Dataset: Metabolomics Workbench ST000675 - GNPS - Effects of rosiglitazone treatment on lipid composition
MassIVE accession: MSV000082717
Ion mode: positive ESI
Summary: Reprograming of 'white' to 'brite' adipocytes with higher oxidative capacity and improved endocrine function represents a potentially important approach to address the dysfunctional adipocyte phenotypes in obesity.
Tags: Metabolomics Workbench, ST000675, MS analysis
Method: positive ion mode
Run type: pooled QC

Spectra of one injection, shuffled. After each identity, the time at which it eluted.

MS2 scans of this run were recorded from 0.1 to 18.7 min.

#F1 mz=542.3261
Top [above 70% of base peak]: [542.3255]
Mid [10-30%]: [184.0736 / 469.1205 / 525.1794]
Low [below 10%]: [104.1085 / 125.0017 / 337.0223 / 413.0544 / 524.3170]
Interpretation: lysophosphatidylcholine; LPC 20:5; C28H48NO7P; [M+H]+. Double-bond position and branching are not determined. Observed at 1.0 min.
Peaks: 542.3255 C28H49NO7P+ (precursor); 524.3170 C28H47NO6P+; 184.0736 C5H15NO4P+

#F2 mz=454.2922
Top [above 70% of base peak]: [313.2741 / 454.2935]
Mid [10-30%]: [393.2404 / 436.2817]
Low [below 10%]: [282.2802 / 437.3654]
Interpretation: Fragments are those of a lysophosphatidylethanolamine. Mass fits LPE 16:0, C21H44NO7P, as [M+H]+. Observed at 1.6 min.
Peaks: 454.2935 C21H45NO7P+ (precursor); 436.2817 C21H43NO6P+; 393.2404 C19H38O6P+; 313.2741 C19H37O3+; 282.2802 C18H36NO+

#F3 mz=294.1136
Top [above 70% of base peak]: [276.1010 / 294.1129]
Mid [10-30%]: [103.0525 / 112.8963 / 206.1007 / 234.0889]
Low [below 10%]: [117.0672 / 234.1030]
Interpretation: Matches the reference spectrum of oxaprozin. Formula C18H15NO3, ion [M+H]+, structure O=C(O)CCc1nc(-c2ccccc2)c(-c2ccccc2)o1. Compound class: Organoheterocyclic compounds / Azoles. Observed at 0.4 min.
Peaks: 294.1129 C18H16NO3+ (precursor); 276.1010 C18H14NO2+

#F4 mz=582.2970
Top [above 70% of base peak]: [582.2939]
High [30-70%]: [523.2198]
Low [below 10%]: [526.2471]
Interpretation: Lipid LPC 20:4 (C28H50NO7P, [M+K]+); chains and positions are not fixed. This ion alone may not settle the call. Observed at 1.2 min.
Peaks: 582.2939 C28H50KNO7P+ (precursor); 523.2198 C25H41KO7P+

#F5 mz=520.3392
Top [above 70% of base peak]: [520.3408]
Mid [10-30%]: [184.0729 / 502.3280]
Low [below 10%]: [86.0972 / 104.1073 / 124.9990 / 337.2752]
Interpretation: [M+H]+ of LPC 18:2, C26H50NO7P (rule-based lipid annotation). Observed at 1.4 min.
Peaks: 520.3408 C26H51NO7P+ (precursor); 502.3280 C26H49NO6P+; 337.2752 C21H37O3+; 184.0729 C5H15NO4P+; 124.9990 C2H6O4P+; 104.1073 C5H14NO+

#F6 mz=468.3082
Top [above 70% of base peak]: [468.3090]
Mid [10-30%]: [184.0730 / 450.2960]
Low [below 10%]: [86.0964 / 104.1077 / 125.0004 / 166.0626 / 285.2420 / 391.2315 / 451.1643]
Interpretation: Fragments are those of a lysophosphatidylcholine. Mass fits LPC 14:0, C22H46NO7P, as [M+H]+. The spectrum gives chain length, not branching or attachment site. Observed at 1.0 min.
Peaks: 468.3090 C22H47NO7P+ (precursor); 450.2960 C22H45NO6P+; 285.2420 C17H33O3+; 184.0730 C5H15NO4P+; 125.0004 C2H6O4P+; 104.1077 C5H14NO+; 86.0964 C5H12N+

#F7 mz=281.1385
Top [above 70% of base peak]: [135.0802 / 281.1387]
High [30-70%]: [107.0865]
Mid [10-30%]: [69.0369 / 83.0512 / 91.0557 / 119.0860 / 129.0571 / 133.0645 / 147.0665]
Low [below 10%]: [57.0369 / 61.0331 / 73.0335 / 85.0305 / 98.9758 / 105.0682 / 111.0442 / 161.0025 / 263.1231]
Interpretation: Ion formula C15H21O5+; adduct and structure open. Observed at 0.7 min.
Peaks: 281.1387 C15H21O5+ (precursor); 147.0665 C6H11O4+; 135.0802 C9H11O+; 133.0645 C9H9O+; 119.0860 C9H11+; 111.0442 C6H7O2+; 107.0865 C8H11+

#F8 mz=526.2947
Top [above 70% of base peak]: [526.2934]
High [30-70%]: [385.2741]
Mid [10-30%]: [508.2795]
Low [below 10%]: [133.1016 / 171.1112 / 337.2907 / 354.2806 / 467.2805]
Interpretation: Level 3: LPE 22:6 | C27H44NO7P | [M+H]+. Observed at 1.2 min.
Peaks: 526.2934 C27H45NO7P+ (precursor); 508.2795 C27H43NO6P+; 385.2741 C25H37O3+; 354.2806 C24H36NO+; 337.2907 C25H37+; 133.1016 C10H13+

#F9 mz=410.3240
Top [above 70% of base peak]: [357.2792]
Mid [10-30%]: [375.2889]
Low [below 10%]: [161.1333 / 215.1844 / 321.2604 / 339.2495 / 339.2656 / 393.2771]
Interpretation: ChenoDeoxyCholic acid, CC(CCC(=O)O)C1CCC2C3C(O)CC4CC(O)CCC4(C)C3CCC12C or a close isomer (C24H40O4, [M+NH4]+). Observed at 0.6 min.
Possible structures for C24H40O4 [M+NH4]+ (probability): 0.30 Deoxycholic acid, CC(CCC(=O)O)C1CCC2C3CCC4CC(O)CCC4(C)C3CC(O)C12C; 0.11 ChenoDeoxyCholic acid, CC(CCC(=O)O)C1CCC2C3C(O)CC4CC(O)CCC4(C)C3CCC12C; 0.09 Hyodeoxycholic acid, CC(CCC(=O)O)C1CCC2C3CC(O)C4CC(O)CCC4(C)C3CCC12C; 0.05 11beta,12beta-Dihydroxy-5beta-cholan-24-oic Acid, CC(CCC(=O)O)C1CCC2C3CCC4CCCCC4(C)C3C(O)C(O)C12C; 0.05 CC(CCC(=O)O)C1CCC2C3CCC4CC(O)CCC4(C)C3C(O)CC12C; 0.40 none of these
Peaks: 375.2889 C24H39O3+; 357.2792 C24H37O2+
